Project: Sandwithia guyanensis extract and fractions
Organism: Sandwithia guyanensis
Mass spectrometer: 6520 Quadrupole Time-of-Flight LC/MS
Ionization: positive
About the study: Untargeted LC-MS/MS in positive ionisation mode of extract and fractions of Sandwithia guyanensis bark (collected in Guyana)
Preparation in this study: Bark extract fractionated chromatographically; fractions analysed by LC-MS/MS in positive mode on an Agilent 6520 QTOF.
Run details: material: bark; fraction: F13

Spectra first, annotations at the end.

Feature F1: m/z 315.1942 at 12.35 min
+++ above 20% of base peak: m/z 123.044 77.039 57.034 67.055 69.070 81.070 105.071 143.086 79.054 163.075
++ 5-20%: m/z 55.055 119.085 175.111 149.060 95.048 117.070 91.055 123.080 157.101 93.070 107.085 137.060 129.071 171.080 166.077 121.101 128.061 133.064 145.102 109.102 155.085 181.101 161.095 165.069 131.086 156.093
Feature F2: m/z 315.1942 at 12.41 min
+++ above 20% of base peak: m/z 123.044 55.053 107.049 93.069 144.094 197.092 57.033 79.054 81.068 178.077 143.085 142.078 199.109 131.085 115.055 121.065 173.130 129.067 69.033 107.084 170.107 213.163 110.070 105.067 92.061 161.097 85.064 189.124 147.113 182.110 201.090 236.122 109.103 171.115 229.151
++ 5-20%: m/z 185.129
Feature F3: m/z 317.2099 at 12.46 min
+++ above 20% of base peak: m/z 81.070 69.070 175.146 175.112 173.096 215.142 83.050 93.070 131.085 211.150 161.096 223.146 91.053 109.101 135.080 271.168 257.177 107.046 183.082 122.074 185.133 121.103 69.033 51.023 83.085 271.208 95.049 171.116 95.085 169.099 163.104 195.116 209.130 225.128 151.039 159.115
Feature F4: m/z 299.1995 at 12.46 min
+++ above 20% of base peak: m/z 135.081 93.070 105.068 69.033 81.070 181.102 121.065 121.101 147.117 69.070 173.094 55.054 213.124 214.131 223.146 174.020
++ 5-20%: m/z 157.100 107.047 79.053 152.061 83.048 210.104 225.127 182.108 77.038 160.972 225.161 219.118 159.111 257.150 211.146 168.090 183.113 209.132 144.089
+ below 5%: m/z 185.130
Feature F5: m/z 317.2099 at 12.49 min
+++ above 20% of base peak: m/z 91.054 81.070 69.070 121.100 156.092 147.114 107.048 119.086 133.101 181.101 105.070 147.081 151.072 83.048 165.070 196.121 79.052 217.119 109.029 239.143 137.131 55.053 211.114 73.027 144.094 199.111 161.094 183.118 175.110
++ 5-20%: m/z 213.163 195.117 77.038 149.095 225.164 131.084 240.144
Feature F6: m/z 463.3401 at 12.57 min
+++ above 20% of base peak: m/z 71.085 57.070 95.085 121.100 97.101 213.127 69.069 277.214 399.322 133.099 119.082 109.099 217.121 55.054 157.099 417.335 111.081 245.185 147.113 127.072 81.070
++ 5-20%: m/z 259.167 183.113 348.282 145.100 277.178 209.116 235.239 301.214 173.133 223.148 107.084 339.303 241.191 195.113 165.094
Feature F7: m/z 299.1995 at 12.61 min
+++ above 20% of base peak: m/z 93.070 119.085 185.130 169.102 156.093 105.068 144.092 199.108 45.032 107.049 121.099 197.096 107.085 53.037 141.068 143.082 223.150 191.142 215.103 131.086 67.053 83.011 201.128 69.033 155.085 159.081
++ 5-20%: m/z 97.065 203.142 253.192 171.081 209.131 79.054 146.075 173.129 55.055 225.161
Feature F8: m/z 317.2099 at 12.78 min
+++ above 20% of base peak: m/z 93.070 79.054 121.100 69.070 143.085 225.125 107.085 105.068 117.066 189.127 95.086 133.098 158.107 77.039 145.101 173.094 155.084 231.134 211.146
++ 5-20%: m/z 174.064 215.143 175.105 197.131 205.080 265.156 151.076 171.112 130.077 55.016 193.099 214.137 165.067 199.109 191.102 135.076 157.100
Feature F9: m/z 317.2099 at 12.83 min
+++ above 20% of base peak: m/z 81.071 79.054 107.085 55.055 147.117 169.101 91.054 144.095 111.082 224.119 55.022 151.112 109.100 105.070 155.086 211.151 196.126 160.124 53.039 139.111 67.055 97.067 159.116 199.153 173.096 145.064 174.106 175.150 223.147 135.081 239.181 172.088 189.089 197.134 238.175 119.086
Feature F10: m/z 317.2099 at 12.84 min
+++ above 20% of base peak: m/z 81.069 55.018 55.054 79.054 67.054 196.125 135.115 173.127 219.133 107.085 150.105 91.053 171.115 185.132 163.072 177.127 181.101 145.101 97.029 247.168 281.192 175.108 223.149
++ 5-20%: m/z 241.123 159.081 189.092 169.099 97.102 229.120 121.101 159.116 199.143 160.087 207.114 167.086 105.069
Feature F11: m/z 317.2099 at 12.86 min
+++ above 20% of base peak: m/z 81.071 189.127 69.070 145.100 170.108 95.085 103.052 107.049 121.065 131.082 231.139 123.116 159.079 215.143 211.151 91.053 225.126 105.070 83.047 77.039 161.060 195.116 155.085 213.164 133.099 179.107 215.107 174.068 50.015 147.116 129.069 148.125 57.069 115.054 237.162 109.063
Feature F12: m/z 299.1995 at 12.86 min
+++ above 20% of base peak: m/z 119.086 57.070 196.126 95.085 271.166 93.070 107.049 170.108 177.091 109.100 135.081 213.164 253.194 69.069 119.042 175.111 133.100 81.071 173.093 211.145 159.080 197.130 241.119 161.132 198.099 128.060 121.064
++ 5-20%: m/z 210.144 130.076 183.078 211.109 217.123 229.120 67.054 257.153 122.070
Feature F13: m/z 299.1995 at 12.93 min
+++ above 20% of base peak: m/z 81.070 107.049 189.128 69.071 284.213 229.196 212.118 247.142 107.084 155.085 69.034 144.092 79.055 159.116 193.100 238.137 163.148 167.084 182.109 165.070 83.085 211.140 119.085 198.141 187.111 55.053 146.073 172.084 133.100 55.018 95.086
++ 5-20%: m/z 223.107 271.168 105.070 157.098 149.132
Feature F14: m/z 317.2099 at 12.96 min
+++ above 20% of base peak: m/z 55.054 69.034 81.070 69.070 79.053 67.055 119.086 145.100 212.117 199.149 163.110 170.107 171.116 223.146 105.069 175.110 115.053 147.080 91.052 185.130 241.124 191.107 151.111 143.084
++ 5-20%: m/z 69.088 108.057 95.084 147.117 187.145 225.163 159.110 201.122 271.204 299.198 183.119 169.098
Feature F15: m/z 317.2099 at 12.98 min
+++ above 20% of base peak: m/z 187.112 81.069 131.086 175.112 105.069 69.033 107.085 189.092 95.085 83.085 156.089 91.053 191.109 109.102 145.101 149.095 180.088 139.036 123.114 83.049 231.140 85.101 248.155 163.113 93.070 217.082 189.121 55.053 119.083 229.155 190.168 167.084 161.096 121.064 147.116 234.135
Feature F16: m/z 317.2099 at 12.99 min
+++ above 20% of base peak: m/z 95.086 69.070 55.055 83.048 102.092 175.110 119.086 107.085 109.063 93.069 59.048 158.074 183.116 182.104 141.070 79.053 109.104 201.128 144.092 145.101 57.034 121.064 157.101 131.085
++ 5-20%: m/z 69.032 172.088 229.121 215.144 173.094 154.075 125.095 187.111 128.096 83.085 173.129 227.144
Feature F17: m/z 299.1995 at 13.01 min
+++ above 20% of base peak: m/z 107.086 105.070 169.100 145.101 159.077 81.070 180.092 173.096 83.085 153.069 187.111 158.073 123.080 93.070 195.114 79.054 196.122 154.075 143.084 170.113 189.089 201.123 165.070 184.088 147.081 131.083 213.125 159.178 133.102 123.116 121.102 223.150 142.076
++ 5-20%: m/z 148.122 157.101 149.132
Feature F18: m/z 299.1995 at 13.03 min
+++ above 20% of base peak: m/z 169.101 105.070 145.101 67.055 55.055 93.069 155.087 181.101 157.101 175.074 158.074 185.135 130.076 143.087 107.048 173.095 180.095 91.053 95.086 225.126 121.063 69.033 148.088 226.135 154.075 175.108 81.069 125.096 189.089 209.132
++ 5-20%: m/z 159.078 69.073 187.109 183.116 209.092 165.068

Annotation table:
F1 (315.1942): Ion formula C20H27O3+; adduct and structure open.
Peaks: 181.101 C14H13+; 171.080 C12H11O+; 166.077 C13H10+•; 163.075 C10H11O2+; 157.101 C12H13+; 155.085 C12H11+; 149.060 C9H9O2+; 145.102 C11H13+; 143.086 C11H11+; 137.060 C8H9O2+; 133.064 C9H9O+; 131.086 C10H11+; 129.071 C10H9+; 128.061 C10H8+•; 123.080 C8H11O+; 123.044 C7H7O2+; 121.101 C9H13+; 119.085 C9H11+; 117.070 C9H9+; 109.102 C8H13+; 107.085 C8H11+; 105.071 C8H9+; 93.070 C7H9+; 91.055 C7H7+; 81.070 C6H9+; 79.054 C6H7+; 77.039 C6H5+; 69.070 C5H9+; 67.055 C5H7+; 57.034 C3H5O+; 55.055 C4H7+
F2 (315.1942): Ion formula C20H27O3+; adduct and structure open.
Peaks: 182.110 C14H14+•; 144.094 C11H12+•; 143.085 C11H11+; 142.078 C11H10+•; 123.044 C7H7O2+; 121.065 C8H9O+; 115.055 C9H7+; 107.049 C7H7O+; 93.069 C7H9+; 92.061 C7H8+•; 85.064 C5H9O+; 79.054 C6H7+; 69.033 C4H5O+; 57.033 C3H5O+; 55.053 C4H7+
F3 (317.2099): Ion formula C20H29O3+; adduct and structure open.
Possible structures for C20H28O3 [M+H]+ (probability): 5,6-epoxyretinoate, CC(C=CC12OC1(C)CCCC2(C)C)=CC=CC(C)=CC(=O)O: 0.09; hydroxyretinoate, CC(C=CC1=C(C)C(O)CCC1(C)C)=CC=CC(C)=CC(=O)O: 0.06; something else: 0.85
Peaks: 271.168 C18H23O2+ (loss of C2H6O); 215.142 C15H19O+; 185.133 C14H17+; 175.112 C12H15O+; 173.096 C12H13O+; 171.116 C13H15+; 161.096 C11H13O+; 151.039 C8H7O3+; 135.080 C9H11O+; 109.101 C8H13+; 95.085 C7H11+; 95.049 C6H7O+; 93.070 C7H9+; 91.053 C7H7+; 83.085 C6H11+; 83.050 C5H7O+; 81.070 C6H9+; 69.070 C5H9+; 69.033 C4H5O+; 51.023 C4H3+
F4 (299.1995): Ion formula C20H27O2+; adduct and structure open.
Possible structures for C20H26O2 [M+H]+ (probability): Atamestane, CC1=CC(=O)C=C2CCC3C4CCC(=O)C4(C)CCC3C12C: 0.16; CC12C=CC(=O)C=C1CCC1C2CCC2(C)C1CCC21CO1: 0.16; CC12C=CC(=O)C=C1CCC1(C)C2CCC2(C)C(=O)CCC21: 0.07; something else: 0.61
Peaks: 225.127 C16H17O+ (loss of C4H10O); 210.104 C15H14O+•; 181.102 C14H13+; 152.061 C12H8+•; 147.117 C11H15+; 135.081 C9H11O+; 121.101 C9H13+; 121.065 C8H9O+; 93.070 C7H9+; 83.048 C5H7O+; 81.070 C6H9+; 79.053 C6H7+; 77.038 C6H5+; 69.070 C5H9+; 69.033 C4H5O+; 55.054 C4H7+
F5 (317.2099): Ion formula C20H29O3+; adduct and structure open.
Peaks: 239.143 C17H19O+ (loss of C3H10O2); 225.164 C17H21+ (loss of C3H8O3); 183.118 C14H15+; 165.070 C13H9+; 156.092 C12H12+•; 147.081 C10H11O+; 144.094 C11H12+•; 133.101 C10H13+; 121.100 C9H13+; 119.086 C9H11+; 109.029 C6H5O2+; 105.070 C8H9+; 91.054 C7H7+; 81.070 C6H9+; 77.038 C6H5+; 69.070 C5H9+
F6 (463.3401): Ion formula C28H47O5+; adduct and structure open.
Peaks: 417.335 C27H45O3+ (loss of CH2O2); 348.282 C26H36+•; 223.148 C17H19+; 213.127 C15H17O+; 173.133 C13H17+; 145.100 C11H13+; 121.100 C9H13+; 111.081 C7H11O+; 97.101 C7H13+; 95.085 C7H11+; 81.070 C6H9+; 71.085 C5H11+; 69.069 C5H9+; 57.070 C4H9+; 55.054 C4H7+
F7 (299.1995): Ion formula C20H27O2+; adduct and structure open.
Peaks: 201.128 C14H17O+ (loss of C6H10O); 197.096 C14H13O+; 191.142 C13H19O+; 171.081 C12H11O+; 169.102 C13H13+; 159.081 C11H11O+; 156.093 C12H12+•; 155.085 C12H11+; 144.092 C11H12+•; 131.086 C10H11+; 119.085 C9H11+; 107.085 C8H11+; 107.049 C7H7O+; 97.065 C6H9O+; 93.070 C7H9+; 79.054 C6H7+; 69.033 C4H5O+; 67.053 C5H7+; 55.055 C4H7+
F8 (317.2099): Ion formula C20H29O3+; adduct and structure open.
Possible structures for C20H28O3 [M+H]+ (probability): hydroxyretinoate, CC(C=CC1=C(C)C(O)CCC1(C)C)=CC=CC(C)=CC(=O)O: 0.21; something else: 0.79
Peaks: 215.143 C15H19O+; 189.127 C13H17O+; 157.100 C12H13+; 151.076 C9H11O2+; 145.101 C11H13+; 143.085 C11H11+; 130.077 C10H10+•; 107.085 C8H11+; 95.086 C7H11+; 93.070 C7H9+; 79.054 C6H7+; 77.039 C6H5+; 69.070 C5H9+
F9 (317.2099): Ion formula C20H29O3+; adduct and structure open.
Peaks: 173.096 C12H13O+; 172.088 C12H12O+•; 169.101 C13H13+; 160.124 C12H16+•; 159.116 C12H15+; 155.086 C12H11+; 151.112 C10H15O+; 147.117 C11H15+; 135.081 C9H11O+; 119.086 C9H11+; 107.085 C8H11+; 105.070 C8H9+; 91.054 C7H7+; 81.071 C6H9+; 79.054 C6H7+; 67.055 C5H7+; 55.055 C4H7+; 53.039 C4H5+
F10 (317.2099): Ion formula C20H29O3+; adduct and structure open.
Peaks: 247.168 C16H23O2+ (loss of C4H6O); 223.149 C17H19+ (loss of C3H10O3); 196.125 C15H16+•; 189.092 C12H13O2+; 185.132 C14H17+; 177.127 C12H17O+; 167.086 C13H11+; 159.116 C12H15+; 159.081 C11H11O+; 150.105 C10H14O+•; 145.101 C11H13+; 121.101 C9H13+; 107.085 C8H11+; 97.102 C7H13+; 97.029 C5H5O2+; 91.053 C7H7+; 81.069 C6H9+; 79.054 C6H7+; 67.054 C5H7+; 55.054 C4H7+; 55.018 C3H3O+
F11 (317.2099): Ion formula C20H29O3+; adduct and structure open.
Possible structures for C20H28O3 [M+H]+ (probability): Gestronol, CC(=O)C1(O)CCC2C3CCC4=CC(=O)CCC4C3CCC21C: 0.18; 15-deoxy-PGJ2, CCCCCC=CC=C1C(=O)C=CC1CC=CCCCC(=O)O: 0.05; something else: 0.77
Peaks: 215.143 C15H19O+; 215.107 C14H15O2+; 213.164 C16H21+; 189.127 C13H17O+; 179.107 C11H15O2+; 174.068 C11H10O2+•; 170.108 C13H14+•; 161.060 C10H9O2+; 155.085 C12H11+; 148.125 C11H16+•; 129.069 C10H9+; 123.116 C9H15+; 121.065 C8H9O+; 115.054 C9H7+; 107.049 C7H7O+; 105.070 C8H9+; 81.071 C6H9+; 77.039 C6H5+; 69.070 C5H9+; 57.069 C4H9+; 50.015 C4H2+•
F12 (299.1995): Ion formula C20H27O2+; adduct and structure open.
Peaks: 257.153 C17H21O2+ (loss of C3H6); 253.194 C19H25+ (loss of CH2O2); 217.123 C14H17O2+ (loss of C6H10); 213.164 C16H21+ (loss of C4H6O2); 177.091 C11H13O2+; 175.111 C12H15O+; 159.080 C11H11O+; 135.081 C9H11O+; 121.064 C8H9O+; 119.086 C9H11+; 107.049 C7H7O+; 95.085 C7H11+; 93.070 C7H9+; 69.069 C5H9+; 67.054 C5H7+; 57.070 C4H9+
F13 (299.1995): Ion formula C20H27O2+; adduct and structure open.
Peaks: 229.196 C17H25+ (loss of C3H2O2); 198.141 C15H18+•; 189.128 C13H17O+; 187.111 C13H15O+; 182.109 C14H14+•; 163.148 C12H19+; 155.085 C12H11+; 149.132 C11H17+; 146.073 C10H10O+•; 119.085 C9H11+; 107.049 C7H7O+; 105.070 C8H9+; 95.086 C7H11+; 83.085 C6H11+; 81.070 C6H9+; 79.055 C6H7+; 69.071 C5H9+; 69.034 C4H5O+; 55.053 C4H7+; 55.018 C3H3O+
F14 (317.2099): Ion formula C20H29O3+; adduct and structure open.
Peaks: 225.163 C17H21+ (loss of C3H8O3); 199.149 C15H19+; 191.107 C12H15O2+; 171.116 C13H15+; 151.111 C10H15O+; 147.117 C11H15+; 147.080 C10H11O+; 145.100 C11H13+; 119.086 C9H11+; 108.057 C7H8O+•; 105.069 C8H9+; 81.070 C6H9+; 79.053 C6H7+; 69.070 C5H9+; 69.034 C4H5O+; 67.055 C5H7+; 55.054 C4H7+
F15 (317.2099): Ion formula C20H29O3+; adduct and structure open.
Peaks: 187.112 C13H15O+; 175.112 C12H15O+; 163.113 C11H15O+; 161.096 C11H13O+; 145.101 C11H13+; 131.086 C10H11+; 121.064 C8H9O+; 109.102 C8H13+; 107.085 C8H11+; 105.069 C8H9+; 93.070 C7H9+; 85.101 C6H13+; 83.085 C6H11+; 83.049 C5H7O+; 81.069 C6H9+; 69.033 C4H5O+; 55.053 C4H7+
F16 (317.2099): Ion formula C20H29O3+; adduct and structure open.
Possible structures for C20H28O3 [M+H]+ (probability): 5,6-epoxyretinoate, CC(C=CC12OC1(C)CCCC2(C)C)=CC=CC(C)=CC(=O)O: 0.46; something else: 0.54
Peaks: 227.144 C16H19O+ (loss of C4H10O2); 201.128 C14H17O+; 187.111 C13H15O+; 183.116 C14H15+; 172.088 C12H12O+•; 157.101 C12H13+; 145.101 C11H13+; 141.070 C11H9+; 131.085 C10H11+; 119.086 C9H11+; 107.085 C8H11+; 95.086 C7H11+; 93.069 C7H9+; 83.085 C6H11+; 69.070 C5H9+; 59.048 C3H7O+; 57.034 C3H5O+; 55.055 C4H7+
F17 (299.1995): Ion formula C20H27O2+; adduct and structure open.
Peaks: 184.088 C13H12O+•; 173.096 C12H13O+; 169.100 C13H13+; 158.073 C11H10O+•; 157.101 C12H13+; 153.069 C12H9+; 149.132 C11H17+; 147.081 C10H11O+; 145.101 C11H13+; 133.102 C10H13+; 123.116 C9H15+; 123.080 C8H11O+; 107.086 C8H11+; 105.070 C8H9+; 93.070 C7H9+; 83.085 C6H11+; 81.070 C6H9+; 79.054 C6H7+
F18 (299.1995): Ion formula C20H27O2+; adduct and structure open.
Peaks: 226.135 C16H18O+•; 209.132 C16H17+ (loss of C4H10O2); 183.116 C14H15+; 181.101 C14H13+; 175.074 C11H11O2+; 169.101 C13H13+; 158.074 C11H10O+•; 157.101 C12H13+; 155.087 C12H11+; 148.088 C10H12O+•; 145.101 C11H13+; 125.096 C8H13O+; 107.048 C7H7O+; 105.070 C8H9+; 95.086 C7H11+; 93.069 C7H9+; 81.069 C6H9+; 69.033 C4H5O+; 67.055 C5H7+; 55.055 C4H7+
